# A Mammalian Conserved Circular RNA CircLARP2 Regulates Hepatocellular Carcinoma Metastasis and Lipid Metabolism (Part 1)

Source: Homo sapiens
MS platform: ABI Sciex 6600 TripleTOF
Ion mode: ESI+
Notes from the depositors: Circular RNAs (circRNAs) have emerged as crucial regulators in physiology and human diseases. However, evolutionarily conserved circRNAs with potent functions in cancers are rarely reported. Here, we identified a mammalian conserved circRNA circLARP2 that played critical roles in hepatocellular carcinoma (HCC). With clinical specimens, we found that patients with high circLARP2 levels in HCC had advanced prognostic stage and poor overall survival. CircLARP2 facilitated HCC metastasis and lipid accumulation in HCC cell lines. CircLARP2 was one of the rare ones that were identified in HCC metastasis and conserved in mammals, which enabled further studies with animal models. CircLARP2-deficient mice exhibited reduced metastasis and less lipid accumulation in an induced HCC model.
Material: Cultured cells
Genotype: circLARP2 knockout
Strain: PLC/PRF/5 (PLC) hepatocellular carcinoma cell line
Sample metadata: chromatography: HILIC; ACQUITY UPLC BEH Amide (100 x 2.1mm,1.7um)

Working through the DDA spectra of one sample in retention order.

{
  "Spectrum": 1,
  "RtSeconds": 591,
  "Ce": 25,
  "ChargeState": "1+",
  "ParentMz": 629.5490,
  "peak_list": [[79.0546,0.05,"C6H7+"],[81.0703,0.18,"C6H9+"],[83.0859,0.10,"C6H11+"],[85.1015,0.06,"C6H13+"],[91.0545,0.03,"C7H7+"],[93.0702,0.10,"C7H9+"],[95.0858,0.21,"C7H11+"],[97.0650,0.02,"C6H9O+"],[97.1014,0.10,"C7H13+"],[105.0700,0.03,"C8H9+"],[107.0856,0.07,"C8H11+"],[109.1012,0.13,"C8H13+"],[111.1169,0.05,"C8H15+"],[119.0855,0.03,"C9H11+"],[121.1011,0.10,"C9H13+"],[123.1168,0.06,"C9H15+"],[133.1011,0.03,"C10H13+"],[135.1165,0.07,"C10H15+"],[137.1324,0.03,"C10H17+"],[147.1164,0.03,"C11H15+"],[149.1319,0.03,"C11H17+"],[161.1324,0.03,"C12H17+"],[163.1477,0.05,"C12H19+"],[175.1482,0.02,"C13H19+"],[265.2526,0.04,"C18H33O+"],[273.2567,0.02],[339.2887,0.28,"C21H39O3+"],[629.5488,1.00,"C41H73O4+ precursor"]]
}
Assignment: Composition C41H73O4+; not identified further. Likely class: Glycerolipids. Confidence 0.99.

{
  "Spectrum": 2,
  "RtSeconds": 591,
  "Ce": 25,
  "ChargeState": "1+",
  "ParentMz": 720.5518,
  "peak_list": [[184.0729,1.00,"C5H15NO4P+"],[720.5521,0.05,"C39H79NO8P+ precursor"]]
}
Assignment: Composition C39H79NO8P+; not identified further. Confidence 1.00.

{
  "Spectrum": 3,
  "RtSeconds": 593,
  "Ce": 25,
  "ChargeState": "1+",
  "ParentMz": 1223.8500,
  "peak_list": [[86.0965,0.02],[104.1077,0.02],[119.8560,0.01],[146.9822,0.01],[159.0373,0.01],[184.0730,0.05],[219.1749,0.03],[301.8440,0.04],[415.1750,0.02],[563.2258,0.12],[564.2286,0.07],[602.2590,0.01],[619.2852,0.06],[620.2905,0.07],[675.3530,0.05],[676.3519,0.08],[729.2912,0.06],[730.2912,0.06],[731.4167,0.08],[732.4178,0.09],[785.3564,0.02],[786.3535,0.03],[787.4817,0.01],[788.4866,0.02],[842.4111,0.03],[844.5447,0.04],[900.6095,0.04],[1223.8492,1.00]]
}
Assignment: Unassigned.
